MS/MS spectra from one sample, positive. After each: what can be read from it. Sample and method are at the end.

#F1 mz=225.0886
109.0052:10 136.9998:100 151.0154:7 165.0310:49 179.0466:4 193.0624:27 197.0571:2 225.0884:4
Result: C8H18O5P+; most likely C8H17O5P as [M+H]+. No structure assigned. Class: Organic phosphonic acids and derivatives. (p = 0.99). Eluted at 295 s.
Annotated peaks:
- 109.0052 = C2H6O3P+ (C6H12O2 lost)
- 136.9998 = C3H6O4P+ (C5H12O lost)
- 151.0154 = C4H8O4P+ (C4H10O lost)
- 165.0310 = C5H10O4P+ (C3H8O lost)
- 193.0624 = C7H14O4P+ (CH4O lost)
- 225.0884 = C8H18O5P+ precursor
Ranked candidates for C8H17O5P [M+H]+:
- methyl 3-diethoxyphosphorylpropanoate, CCOP(=O)(CCC(=O)OC)OCC (17%)
- 1-diethoxyphosphoryl-3-methoxypropan-2-one, CCOP(=O)(CC(=O)COC)OCC (6%)
- none of these (77%)

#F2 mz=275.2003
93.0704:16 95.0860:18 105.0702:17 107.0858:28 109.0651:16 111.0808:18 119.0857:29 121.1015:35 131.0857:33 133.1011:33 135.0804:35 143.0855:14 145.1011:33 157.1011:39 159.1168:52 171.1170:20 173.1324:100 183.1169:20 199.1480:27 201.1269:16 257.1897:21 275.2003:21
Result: Ion formula C18H27O2+; adduct and structure open. Class: Prenol lipids. (p = 1.00). Eluted at 544 s.
Annotated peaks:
- 93.0704 = C7H9+ (C11H18O2 lost)
- 95.0860 = C7H11+ (C11H16O2 lost)
- 105.0702 = C8H9+ (C10H18O2 lost)
- 107.0858 = C8H11+ (C10H16O2 lost)
- 109.0651 = C7H9O+ (C11H18O lost)
- 111.0808 = C7H11O+ (C11H16O lost)
- 119.0857 = C9H11+ (C9H16O2 lost)
- 131.0857 = C10H11+ (C8H16O2 lost)
- 133.1011 = C10H13+ (C8H14O2 lost)
- 135.0804 = C9H11O+ (C9H16O lost)
- 143.0855 = C11H11+ (C7H16O2 lost)
- 145.1011 = C11H13+ (C7H14O2 lost)
- 157.1011 = C12H13+ (C6H14O2 lost)
- 159.1168 = C12H15+ (C6H12O2 lost)
- 171.1170 = C13H15+ (C5H12O2 lost)
- 173.1324 = C13H17+ (C5H10O2 lost)
- 199.1480 = C15H19+ (C3H8O2 lost)
- 201.1269 = C14H17O+ (C4H10O lost)
- 257.1897 = C18H25O+ (H2O lost)
- 275.2003 = C18H27O2+ precursor

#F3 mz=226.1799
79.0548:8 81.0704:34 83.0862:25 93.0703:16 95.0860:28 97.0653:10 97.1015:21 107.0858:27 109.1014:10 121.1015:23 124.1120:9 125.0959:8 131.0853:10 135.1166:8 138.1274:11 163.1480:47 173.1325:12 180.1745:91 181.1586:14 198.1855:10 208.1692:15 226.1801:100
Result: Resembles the [M+H-H2O]+ spectrum of Brassylic acid (O=C(O)CCCCCCCCCCCC(=O)O, m/z 227.1642); the precursor differs by +HN -O. (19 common, 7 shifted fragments) Ion formula C13H24NO2+. The link is tentative. Eluted at 432 s.
Annotated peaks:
- 79.0548 = C6H7+ (C7H17NO2 lost)
- 81.0704 = C6H9+ (C7H15NO2 lost)
- 83.0862 = C6H11+ (C7H13NO2 lost)
- 93.0703 = C7H9+ (C6H15NO2 lost)
- 95.0860 = C7H11+ (C6H13NO2 lost)
- 97.0653 = C6H9O+ (C7H15NO lost)
- 97.1015 = C7H13+ (C6H11NO2 lost)
- 107.0858 = C8H11+ (C5H13NO2 lost)
- 109.1014 = C8H13+ (C5H11NO2 lost)
- 124.1120 = C8H14N+ (C5H10O2 lost)
- 125.0959 = C8H13O+ (C5H11NO lost)
- 131.0853 = C10H11+ (C3H13NO2 lost)
- 135.1166 = C10H15+ (C3H9NO2 lost)
- 138.1274 = C9H16N+ (C4H8O2 lost)
- 163.1480 = C12H19+ (CH5NO2 lost)
- 173.1325 = C13H17+ (2 H2O + NH3 lost)
- 180.1745 = C12H22N+ (CH2O2 lost)
- 181.1586 = C12H21O+ (CH3NO lost)
- 208.1692 = C13H22NO+ (H2O lost)
- 226.1801 = C13H24NO2+ precursor

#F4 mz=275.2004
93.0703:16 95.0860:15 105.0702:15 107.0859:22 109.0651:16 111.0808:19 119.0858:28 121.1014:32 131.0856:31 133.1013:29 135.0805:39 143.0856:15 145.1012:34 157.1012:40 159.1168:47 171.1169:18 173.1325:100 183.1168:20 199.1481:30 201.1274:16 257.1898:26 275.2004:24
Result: Ion formula C18H27O2+; adduct and structure open. Class: Prenol lipids. (p = 1.00). Eluted at 549 s.
Annotated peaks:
- 93.0703 = C7H9+ (C11H18O2 lost)
- 95.0860 = C7H11+ (C11H16O2 lost)
- 105.0702 = C8H9+ (C10H18O2 lost)
- 107.0859 = C8H11+ (C10H16O2 lost)
- 109.0651 = C7H9O+ (C11H18O lost)
- 111.0808 = C7H11O+ (C11H16O lost)
- 119.0858 = C9H11+ (C9H16O2 lost)
- 131.0856 = C10H11+ (C8H16O2 lost)
- 133.1013 = C10H13+ (C8H14O2 lost)
- 135.0805 = C9H11O+ (C9H16O lost)
- 143.0856 = C11H11+ (C7H16O2 lost)
- 145.1012 = C11H13+ (C7H14O2 lost)
- 157.1012 = C12H13+ (C6H14O2 lost)
- 159.1168 = C12H15+ (C6H12O2 lost)
- 171.1169 = C13H15+ (C5H12O2 lost)
- 173.1325 = C13H17+ (C5H10O2 lost)
- 199.1481 = C15H19+ (C3H8O2 lost)
- 201.1274 = C14H17O+ (C4H10O lost)
- 257.1898 = C18H25O+ (H2O lost)
- 275.2004 = C18H27O2+ precursor

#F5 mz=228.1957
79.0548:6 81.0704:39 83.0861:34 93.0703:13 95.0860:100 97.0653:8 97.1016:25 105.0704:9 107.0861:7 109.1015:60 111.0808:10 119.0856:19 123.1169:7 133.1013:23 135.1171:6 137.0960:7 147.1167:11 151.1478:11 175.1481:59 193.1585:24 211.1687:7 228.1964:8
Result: Ion formula C13H26NO2+; adduct and structure open. Class: Fatty Acyls. (p = 1.00). Eluted at 468 s.
Annotated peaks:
- 79.0548 = C6H7+ (C7H19NO2 lost)
- 81.0704 = C6H9+ (C7H17NO2 lost)
- 83.0861 = C6H11+ (C7H15NO2 lost)
- 93.0703 = C7H9+ (C6H17NO2 lost)
- 95.0860 = C7H11+ (C6H15NO2 lost)
- 97.0653 = C6H9O+ (C7H17NO lost)
- 97.1016 = C7H13+ (C6H13NO2 lost)
- 105.0704 = C8H9+ (C5H17NO2 lost)
- 107.0861 = C8H11+ (C5H15NO2 lost)
- 109.1015 = C8H13+ (C5H13NO2 lost)
- 111.0808 = C7H11O+ (C6H15NO lost)
- 119.0856 = C9H11+ (C4H15NO2 lost)
- 123.1169 = C9H15+ (C4H11NO2 lost)
- 133.1013 = C10H13+ (C3H13NO2 lost)
- 135.1171 = C10H15+ (C3H11NO2 lost)
- 147.1167 = C11H15+ (C2H11NO2 lost)
- 151.1478 = C11H19+ (C2H7NO2 lost)
- 175.1481 = C13H19+ (2 H2O + NH3 lost)
- 193.1585 = C13H21O+ (H2O + NH3 lost)
- 228.1964 = C13H26NO2+ precursor

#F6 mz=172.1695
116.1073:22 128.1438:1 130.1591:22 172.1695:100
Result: C10H22NO+; most likely C10H21NO as [M+H]+. No structure assigned. Class: Carboxylic acids and derivatives. (p = 0.93). Eluted at 492 s.
Annotated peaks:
- 116.1073 = C6H14NO+ (C4H8 lost)
- 130.1591 = C8H20N+ (C2H2O lost)
- 172.1695 = C10H22NO+ precursor
Ranked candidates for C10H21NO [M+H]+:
- N,N-Dibutylacetamide, CCCCN(CCCC)C(C)=O (42%)
- none of these (58%)

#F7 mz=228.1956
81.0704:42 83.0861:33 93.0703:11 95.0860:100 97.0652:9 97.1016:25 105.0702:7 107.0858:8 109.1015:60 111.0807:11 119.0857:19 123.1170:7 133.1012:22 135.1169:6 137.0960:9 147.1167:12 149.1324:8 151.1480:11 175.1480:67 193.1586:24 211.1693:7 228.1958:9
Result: Ion formula C13H26NO2+; adduct and structure open. Class: Fatty Acyls. (p = 1.00). Eluted at 473 s.
Annotated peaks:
- 81.0704 = C6H9+ (C7H17NO2 lost)
- 83.0861 = C6H11+ (C7H15NO2 lost)
- 93.0703 = C7H9+ (C6H17NO2 lost)
- 95.0860 = C7H11+ (C6H15NO2 lost)
- 97.0652 = C6H9O+ (C7H17NO lost)
- 97.1016 = C7H13+ (C6H13NO2 lost)
- 105.0702 = C8H9+ (C5H17NO2 lost)
- 107.0858 = C8H11+ (C5H15NO2 lost)
- 109.1015 = C8H13+ (C5H13NO2 lost)
- 111.0807 = C7H11O+ (C6H15NO lost)
- 119.0857 = C9H11+ (C4H15NO2 lost)
- 123.1170 = C9H15+ (C4H11NO2 lost)
- 133.1012 = C10H13+ (C3H13NO2 lost)
- 135.1169 = C10H15+ (C3H11NO2 lost)
- 147.1167 = C11H15+ (C2H11NO2 lost)
- 149.1324 = C11H17+ (C2H9NO2 lost)
- 151.1480 = C11H19+ (C2H7NO2 lost)
- 175.1480 = C13H19+ (2 H2O + NH3 lost)
- 193.1586 = C13H21O+ (H2O + NH3 lost)
- 211.1693 = C13H23O2+ (NH3 lost)
- 228.1958 = C13H26NO2+ precursor

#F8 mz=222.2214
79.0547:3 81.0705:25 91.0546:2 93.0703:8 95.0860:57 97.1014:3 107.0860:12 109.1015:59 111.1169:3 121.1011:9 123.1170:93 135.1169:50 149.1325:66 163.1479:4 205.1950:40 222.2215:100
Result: Ion formula C15H28N+; adduct and structure open. (p = 1.00). Eluted at 403 s.
Annotated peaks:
- 81.0705 = C6H9+ (C9H19N lost)
- 93.0703 = C7H9+ (C8H19N lost)
- 95.0860 = C7H11+ (C8H17N lost)
- 107.0860 = C8H11+ (C7H17N lost)
- 109.1015 = C8H13+ (C7H15N lost)
- 123.1170 = C9H15+ (C6H13N lost)
- 135.1169 = C10H15+ (C5H13N lost)
- 149.1325 = C11H17+ (C4H11N lost)
- 163.1479 = C12H19+ (C3H9N lost)
- 205.1950 = C15H25+ (NH3 lost)
- 222.2215 = C15H28N+ precursor

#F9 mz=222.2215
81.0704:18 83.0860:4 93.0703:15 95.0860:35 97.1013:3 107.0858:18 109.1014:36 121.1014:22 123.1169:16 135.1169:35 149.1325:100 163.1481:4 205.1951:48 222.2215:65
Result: Ion formula C15H28N+; adduct and structure open. (p = 1.00). Eluted at 452 s.
Annotated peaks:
- 81.0704 = C6H9+ (C9H19N lost)
- 93.0703 = C7H9+ (C8H19N lost)
- 95.0860 = C7H11+ (C8H17N lost)
- 107.0858 = C8H11+ (C7H17N lost)
- 109.1014 = C8H13+ (C7H15N lost)
- 123.1169 = C9H15+ (C6H13N lost)
- 135.1169 = C10H15+ (C5H13N lost)
- 149.1325 = C11H17+ (C4H11N lost)
- 163.1481 = C12H19+ (C3H9N lost)
- 205.1951 = C15H25+ (NH3 lost)
- 222.2215 = C15H28N+ precursor

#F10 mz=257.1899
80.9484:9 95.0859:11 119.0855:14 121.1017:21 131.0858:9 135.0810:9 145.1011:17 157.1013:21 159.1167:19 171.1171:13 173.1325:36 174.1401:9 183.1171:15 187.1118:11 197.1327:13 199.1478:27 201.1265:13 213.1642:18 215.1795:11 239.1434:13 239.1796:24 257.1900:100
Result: Ion formula C18H25O+; adduct and structure open. Class: Prenol lipids. (p = 1.00). Eluted at 551 s.
Annotated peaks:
- 95.0859 = C7H11+ (C11H14O lost)
- 119.0855 = C9H11+ (C9H14O lost)
- 131.0858 = C10H11+ (C8H14O lost)
- 135.0810 = C9H11O+ (C9H14 lost)
- 145.1011 = C11H13+ (C7H12O lost)
- 157.1013 = C12H13+ (C6H12O lost)
- 159.1167 = C12H15+ (C6H10O lost)
- 171.1171 = C13H15+ (C5H10O lost)
- 173.1325 = C13H17+ (C5H8O lost)
- 174.1401 = C13H18+•
- 183.1171 = C14H15+ (C4H10O lost)
- 187.1118 = C13H15O+ (C5H10 lost)
- 197.1327 = C15H17+ (C3H8O lost)
- 199.1478 = C15H19+ (C3H6O lost)
- 213.1642 = C16H21+ (C2H4O lost)
- 215.1795 = C16H23+ (C2H2O lost)
- 239.1796 = C18H23+ (H2O lost)
- 257.1900 = C18H25O+ precursor

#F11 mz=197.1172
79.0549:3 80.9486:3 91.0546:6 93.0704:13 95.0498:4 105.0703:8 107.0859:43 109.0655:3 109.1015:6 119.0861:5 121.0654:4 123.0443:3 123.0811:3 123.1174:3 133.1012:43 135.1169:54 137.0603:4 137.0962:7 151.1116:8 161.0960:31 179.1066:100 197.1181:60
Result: Neutral formula C11H16O3 ([M+H]+); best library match Loliolide, SMILES CC1(C)CC(O)CC2(C)OC(=O)C=C12. Class: Benzofurans. Eluted at 275 s.
Annotated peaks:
- 79.0549 = C6H7+ (C5H10O3 lost)
- 91.0546 = C7H7+ (C4H10O3 lost)
- 93.0704 = C7H9+ (C4H8O3 lost)
- 95.0498 = C6H7O+ (C5H10O2 lost)
- 105.0703 = C8H9+ (C3H8O3 lost)
- 107.0859 = C8H11+ (C3H6O3 lost)
- 109.0655 = C7H9O+ (C4H8O2 lost)
- 109.1015 = C8H13+ (C3H4O3 lost)
- 119.0861 = C9H11+ (C2H6O3 lost)
- 121.0654 = C8H9O+ (C3H8O2 lost)
- 123.0443 = C7H7O2+ (C4H10O lost)
- 123.0811 = C8H11O+ (C3H6O2 lost)
- 123.1174 = C9H15+ (C2H2O3 lost)
- 133.1012 = C10H13+ (CH2O2 + H2O lost)
- 135.1169 = C10H15+ (CH2O3 lost)
- 137.0603 = C8H9O2+ (C3H8O lost)
- 137.0962 = C9H13O+ (C2H4O2 lost)
- 151.1116 = C10H15O+ (CH2O2 lost)
- 161.0960 = C11H13O+ (2 H2O lost)
- 179.1066 = C11H15O2+ (H2O lost)
- 197.1181 = C11H17O3+ precursor

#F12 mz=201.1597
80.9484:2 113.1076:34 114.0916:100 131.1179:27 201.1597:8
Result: C10H21N2O2+; most likely C10H20N2O2 as [M+H]+. No structure assigned. (p = 0.98). Eluted at 221 s.
Annotated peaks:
- 113.1076 = C6H13N2+ (C4H8O2 lost)
- 114.0916 = C6H12NO+ (C4H9NO lost)
- 131.1179 = C6H15N2O+ (C4H6O lost)
- 201.1597 = C10H21N2O2+ precursor

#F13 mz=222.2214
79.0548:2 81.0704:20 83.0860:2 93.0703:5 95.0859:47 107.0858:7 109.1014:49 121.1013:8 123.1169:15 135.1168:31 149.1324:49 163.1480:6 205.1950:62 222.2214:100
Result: Ion formula C15H28N+; adduct and structure open. (p = 1.00). Eluted at 434 s.
Annotated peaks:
- 81.0704 = C6H9+ (C9H19N lost)
- 93.0703 = C7H9+ (C8H19N lost)
- 95.0859 = C7H11+ (C8H17N lost)
- 107.0858 = C8H11+ (C7H17N lost)
- 109.1014 = C8H13+ (C7H15N lost)
- 123.1169 = C9H15+ (C6H13N lost)
- 135.1168 = C10H15+ (C5H13N lost)
- 149.1324 = C11H17+ (C4H11N lost)
- 163.1480 = C12H19+ (C3H9N lost)
- 205.1950 = C15H25+ (NH3 lost)
- 222.2214 = C15H28N+ precursor

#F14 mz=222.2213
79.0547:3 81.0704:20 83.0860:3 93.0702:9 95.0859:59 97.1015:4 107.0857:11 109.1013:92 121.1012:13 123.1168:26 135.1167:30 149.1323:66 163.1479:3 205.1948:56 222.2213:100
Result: Ion formula C15H28N+; adduct and structure open. (p = 0.99). Eluted at 423 s.
Annotated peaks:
- 81.0704 = C6H9+ (C9H19N lost)
- 93.0702 = C7H9+ (C8H19N lost)
- 95.0859 = C7H11+ (C8H17N lost)
- 107.0857 = C8H11+ (C7H17N lost)
- 109.1013 = C8H13+ (C7H15N lost)
- 123.1168 = C9H15+ (C6H13N lost)
- 135.1167 = C10H15+ (C5H13N lost)
- 149.1323 = C11H17+ (C4H11N lost)
- 205.1948 = C15H25+ (NH3 lost)
- 222.2213 = C15H28N+ precursor

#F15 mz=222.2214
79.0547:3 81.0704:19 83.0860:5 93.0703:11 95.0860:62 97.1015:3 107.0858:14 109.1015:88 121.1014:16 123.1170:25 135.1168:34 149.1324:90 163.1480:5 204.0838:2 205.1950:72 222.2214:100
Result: Ion formula C15H28N+; adduct and structure open. (p = 1.00). Eluted at 428 s.
Annotated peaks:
- 81.0704 = C6H9+ (C9H19N lost)
- 83.0860 = C6H11+ (C9H17N lost)
- 93.0703 = C7H9+ (C8H19N lost)
- 95.0860 = C7H11+ (C8H17N lost)
- 107.0858 = C8H11+ (C7H17N lost)
- 109.1015 = C8H13+ (C7H15N lost)
- 123.1170 = C9H15+ (C6H13N lost)
- 135.1168 = C10H15+ (C5H13N lost)
- 149.1324 = C11H17+ (C4H11N lost)
- 163.1480 = C12H19+ (C3H9N lost)
- 205.1950 = C15H25+ (NH3 lost)
- 222.2214 = C15H28N+ precursor

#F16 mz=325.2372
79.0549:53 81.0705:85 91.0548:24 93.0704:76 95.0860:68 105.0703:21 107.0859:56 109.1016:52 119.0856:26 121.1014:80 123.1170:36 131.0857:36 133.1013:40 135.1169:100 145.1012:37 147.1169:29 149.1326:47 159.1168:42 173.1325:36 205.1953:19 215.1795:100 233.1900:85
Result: Ion formula C19H33O4+; adduct and structure open. (p = 1.00). Eluted at 557 s.
Annotated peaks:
- 79.0549 = C6H7+
- 81.0705 = C6H9+
- 91.0548 = C7H7+
- 93.0704 = C7H9+
- 95.0860 = C7H11+
- 105.0703 = C8H9+
- 107.0859 = C8H11+
- 109.1016 = C8H13+
- 119.0856 = C9H11+
- 123.1170 = C9H15+
- 131.0857 = C10H11+ (C9H22O4 lost)
- 133.1013 = C10H13+ (C9H20O4 lost)
- 135.1169 = C10H15+ (C9H18O4 lost)
- 145.1012 = C11H13+ (C8H20O4 lost)
- 147.1169 = C11H15+ (C8H18O4 lost)
- 149.1326 = C11H17+ (C8H16O4 lost)
- 159.1168 = C12H15+ (C7H18O4 lost)
- 173.1325 = C13H17+ (C6H16O4 lost)
- 205.1953 = C15H25+ (C4H8O4 lost)
- 215.1795 = C16H23+ (C3H10O4 lost)
- 233.1900 = C16H25O+ (C3H8O3 lost)

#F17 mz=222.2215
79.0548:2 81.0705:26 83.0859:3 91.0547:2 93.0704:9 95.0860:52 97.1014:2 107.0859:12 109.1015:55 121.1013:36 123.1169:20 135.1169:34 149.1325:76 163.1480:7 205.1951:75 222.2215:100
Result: Ion formula C15H28N+; adduct and structure open. (p = 1.00). Eluted at 439 s.
Annotated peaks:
- 81.0705 = C6H9+ (C9H19N lost)
- 83.0859 = C6H11+ (C9H17N lost)
- 93.0704 = C7H9+ (C8H19N lost)
- 95.0860 = C7H11+ (C8H17N lost)
- 107.0859 = C8H11+ (C7H17N lost)
- 109.1015 = C8H13+ (C7H15N lost)
- 123.1169 = C9H15+ (C6H13N lost)
- 135.1169 = C10H15+ (C5H13N lost)
- 149.1325 = C11H17+ (C4H11N lost)
- 163.1480 = C12H19+ (C3H9N lost)
- 205.1951 = C15H25+ (NH3 lost)
- 222.2215 = C15H28N+ precursor

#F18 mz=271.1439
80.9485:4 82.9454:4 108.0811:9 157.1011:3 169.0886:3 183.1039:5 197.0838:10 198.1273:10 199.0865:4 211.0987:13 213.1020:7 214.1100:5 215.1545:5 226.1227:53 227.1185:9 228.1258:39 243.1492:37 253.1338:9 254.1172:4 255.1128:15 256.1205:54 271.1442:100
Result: C16H19N2O2+; most likely C16H18N2O2 as [M+H]+. No structure assigned. (p = 0.91). Eluted at 539 s.
Annotated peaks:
- 108.0811 = C7H10N+ (C9H9NO2 lost)
- 157.1011 = C12H13+ (C4H6N2O2 lost)
- 197.0838 = C13H11NO+•
- 198.1273 = C14H16N+ (C2H3NO2 lost)
- 199.0865 = C12H11N2O+ (C4H8O lost)
- 211.0987 = C14H13NO+•
- 213.1020 = C13H13N2O+ (C3H6O lost)
- 215.1545 = C14H19N2+ (C2O2 lost)
- 226.1227 = C15H16NO+ (CH3NO lost)
- 227.1185 = C14H15N2O+ (C2H4O lost)
- 228.1258 = C14H16N2O+•
- 243.1492 = C15H19N2O+ (CO lost)
- 253.1338 = C16H17N2O+ (H2O lost)
- 254.1172 = C16H16NO2+ (NH3 lost)
- 255.1128 = C15H15N2O2+ (CH4 lost)
- 256.1205 = C15H16N2O2+•
- 271.1442 = C16H19N2O2+ precursor

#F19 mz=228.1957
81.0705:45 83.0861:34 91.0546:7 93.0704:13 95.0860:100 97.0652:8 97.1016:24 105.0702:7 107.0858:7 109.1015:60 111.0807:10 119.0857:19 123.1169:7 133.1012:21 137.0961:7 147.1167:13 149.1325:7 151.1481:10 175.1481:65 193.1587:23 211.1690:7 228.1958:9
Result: Ion formula C13H26NO2+; adduct and structure open. Class: Fatty Acyls. (p = 1.00). Eluted at 483 s.
Annotated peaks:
- 81.0705 = C6H9+ (C7H17NO2 lost)
- 83.0861 = C6H11+ (C7H15NO2 lost)
- 91.0546 = C7H7+ (C6H19NO2 lost)
- 93.0704 = C7H9+ (C6H17NO2 lost)
- 95.0860 = C7H11+ (C6H15NO2 lost)
- 97.0652 = C6H9O+ (C7H17NO lost)
- 97.1016 = C7H13+ (C6H13NO2 lost)
- 105.0702 = C8H9+ (C5H17NO2 lost)
- 107.0858 = C8H11+ (C5H15NO2 lost)
- 109.1015 = C8H13+ (C5H13NO2 lost)
- 111.0807 = C7H11O+ (C6H15NO lost)
- 119.0857 = C9H11+ (C4H15NO2 lost)
- 123.1169 = C9H15+ (C4H11NO2 lost)
- 133.1012 = C10H13+ (C3H13NO2 lost)
- 147.1167 = C11H15+ (C2H11NO2 lost)
- 149.1325 = C11H17+ (C2H9NO2 lost)
- 151.1481 = C11H19+ (C2H7NO2 lost)
- 175.1481 = C13H19+ (2 H2O + NH3 lost)
- 193.1587 = C13H21O+ (H2O + NH3 lost)
- 211.1690 = C13H23O2+ (NH3 lost)
- 228.1958 = C13H26NO2+ precursor

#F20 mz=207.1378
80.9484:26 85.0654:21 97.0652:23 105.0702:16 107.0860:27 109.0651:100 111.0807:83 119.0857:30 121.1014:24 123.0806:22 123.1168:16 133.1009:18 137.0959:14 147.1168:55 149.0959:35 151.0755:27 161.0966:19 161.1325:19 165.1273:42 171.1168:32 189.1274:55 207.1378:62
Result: Ion formula C13H19O2+; adduct and structure open. (p = 1.00). Eluted at 441 s.
Annotated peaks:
- 85.0654 = C5H9O+ (C8H10O lost)
- 97.0652 = C6H9O+ (C7H10O lost)
- 105.0702 = C8H9+ (C5H10O2 lost)
- 107.0860 = C8H11+ (C5H8O2 lost)
- 109.0651 = C7H9O+ (C6H10O lost)
- 111.0807 = C7H11O+ (C6H8O lost)
- 119.0857 = C9H11+ (C4H8O2 lost)
- 123.0806 = C8H11O+ (C5H8O lost)
- 123.1168 = C9H15+ (C4H4O2 lost)
- 133.1009 = C10H13+ (C3H6O2 lost)
- 137.0959 = C9H13O+ (C4H6O lost)
- 147.1168 = C11H15+ (C2H4O2 lost)
- 149.0959 = C10H13O+ (C3H6O lost)
- 151.0755 = C9H11O2+ (C4H8 lost)
- 161.0966 = C11H13O+ (C2H6O lost)
- 161.1325 = C12H17+ (CH2O2 lost)
- 165.1273 = C11H17O+ (C2H2O lost)
- 171.1168 = C13H15+ (2 H2O lost)
- 189.1274 = C13H17O+ (H2O lost)
- 207.1378 = C13H19O2+ precursor
Ranked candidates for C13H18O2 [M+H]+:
- 4-Oxo-b-ionone, CC(=O)C=CC1=C(C)C(=O)CCC1(C)C (6%)
- CC1=CCC2(O1)C(C)=CC(=O)CC2(C)C (4%)
- 3,5,5-trimethyl-4-[(E)-3-oxobut-1-enyl]cyclohex-3-en-1-one, CC(=O)C=CC1=C(C)CC(=O)CC1(C)C (4%)
- none of these (86%)

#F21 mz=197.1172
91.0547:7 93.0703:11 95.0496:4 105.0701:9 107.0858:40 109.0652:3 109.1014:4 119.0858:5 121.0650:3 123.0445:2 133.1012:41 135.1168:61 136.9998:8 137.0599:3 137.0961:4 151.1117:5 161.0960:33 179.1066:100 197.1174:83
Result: Neutral formula C11H16O3 ([M+H]+); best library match Loliolide, SMILES CC1(C)CC(O)CC2(C)OC(=O)C=C12. Class: Organoheterocyclic compounds / Benzofurans. Eluted at 299 s.
Annotated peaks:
- 91.0547 = C7H7+ (C4H10O3 lost)
- 93.0703 = C7H9+ (C4H8O3 lost)
- 95.0496 = C6H7O+ (C5H10O2 lost)
- 105.0701 = C8H9+ (C3H8O3 lost)
- 107.0858 = C8H11+ (C3H6O3 lost)
- 109.0652 = C7H9O+ (C4H8O2 lost)
- 109.1014 = C8H13+ (C3H4O3 lost)
- 119.0858 = C9H11+ (C2H6O3 lost)
- 121.0650 = C8H9O+ (C3H8O2 lost)
- 123.0445 = C7H7O2+ (C4H10O lost)
- 133.1012 = C10H13+ (CH2O2 + H2O lost)
- 135.1168 = C10H15+ (CH2O3 lost)
- 137.0599 = C8H9O2+ (C3H8O lost)
- 137.0961 = C9H13O+ (C2H4O2 lost)
- 151.1117 = C10H15O+ (CH2O2 lost)
- 161.0960 = C11H13O+ (2 H2O lost)
- 179.1066 = C11H15O2+ (H2O lost)
- 197.1174 = C11H17O3+ precursor

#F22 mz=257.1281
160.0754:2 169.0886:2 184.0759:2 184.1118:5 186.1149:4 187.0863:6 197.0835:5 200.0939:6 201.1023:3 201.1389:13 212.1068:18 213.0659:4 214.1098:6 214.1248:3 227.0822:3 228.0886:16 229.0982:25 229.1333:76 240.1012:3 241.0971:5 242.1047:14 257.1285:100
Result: Ion formula C15H17N2O2+; adduct and structure open. (p = 1.00). Eluted at 422 s.
Annotated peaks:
- 184.1118 = C13H14N+ (C2H3NO2 lost)
- 187.0863 = C11H11N2O+ (C4H6O lost)
- 201.1389 = C13H17N2+ (C2O2 lost)
- 212.1068 = C14H14NO+ (CH3NO lost)
- 213.0659 = C12H9N2O2+ (C3H8 lost)
- 227.0822 = C13H11N2O2+ (C2H6 lost)
- 229.0982 = C13H13N2O2+ (C2H4 lost)
- 229.1333 = C14H17N2O+ (CO lost)
- 241.0971 = C14H13N2O2+ (CH4 lost)
- 242.1047 = C14H14N2O2+•
- 257.1285 = C15H17N2O2+ precursor

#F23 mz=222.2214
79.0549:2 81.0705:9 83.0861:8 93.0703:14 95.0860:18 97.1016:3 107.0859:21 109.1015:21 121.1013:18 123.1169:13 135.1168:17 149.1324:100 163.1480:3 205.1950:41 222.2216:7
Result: Ion formula C15H28N+; adduct and structure open. (p = 1.00). Eluted at 413 s.
Annotated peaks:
- 81.0705 = C6H9+ (C9H19N lost)
- 83.0861 = C6H11+ (C9H17N lost)
- 93.0703 = C7H9+ (C8H19N lost)
- 95.0860 = C7H11+ (C8H17N lost)
- 107.0859 = C8H11+ (C7H17N lost)
- 109.1015 = C8H13+ (C7H15N lost)
- 123.1169 = C9H15+ (C6H13N lost)
- 135.1168 = C10H15+ (C5H13N lost)
- 149.1324 = C11H17+ (C4H11N lost)
- 205.1950 = C15H25+ (NH3 lost)
- 222.2216 = C15H28N+ precursor

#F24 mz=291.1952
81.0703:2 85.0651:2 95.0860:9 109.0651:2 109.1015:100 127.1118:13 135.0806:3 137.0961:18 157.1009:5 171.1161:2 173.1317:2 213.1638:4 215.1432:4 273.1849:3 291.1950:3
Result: Ion formula C18H27O3+; adduct and structure open. (p = 1.00). Eluted at 535 s.
Annotated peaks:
- 95.0860 = C7H11+ (C11H16O3 lost)
- 109.1015 = C8H13+ (C10H14O3 lost)
- 127.1118 = C8H15O+ (C10H12O2 lost)
- 137.0961 = C9H13O+ (C9H14O2 lost)
- 157.1009 = C12H13+ (C6H14O3 lost)
- 291.1950 = C18H27O3+ precursor

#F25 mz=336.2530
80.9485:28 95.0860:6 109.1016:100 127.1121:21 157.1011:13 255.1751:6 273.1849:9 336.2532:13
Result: C20H34NO3+; most likely C20H30O3 as [M+NH4]+. No structure assigned. (p = 0.74). Eluted at 546 s.
Annotated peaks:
- 95.0860 = C7H11+
- 109.1016 = C8H13+
- 127.1121 = C8H15O+
- 157.1011 = C12H13+ (C8H21NO3 lost)
- 255.1751 = C18H23O+ (C2H11NO2 lost)
- 273.1849 = C18H25O2+ (C2H9NO lost)
- 336.2532 = C20H34NO3+ precursor

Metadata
Source given for the study: environmental samples
Mass spectrometer: Q Exactive
Study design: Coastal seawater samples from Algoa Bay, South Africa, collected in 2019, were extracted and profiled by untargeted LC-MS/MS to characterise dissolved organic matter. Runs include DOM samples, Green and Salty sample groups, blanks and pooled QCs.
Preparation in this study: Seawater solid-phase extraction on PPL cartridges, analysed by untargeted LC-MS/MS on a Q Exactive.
This injection: material: coastal sea water DOM; extract: PPL solid-phase extraction
Data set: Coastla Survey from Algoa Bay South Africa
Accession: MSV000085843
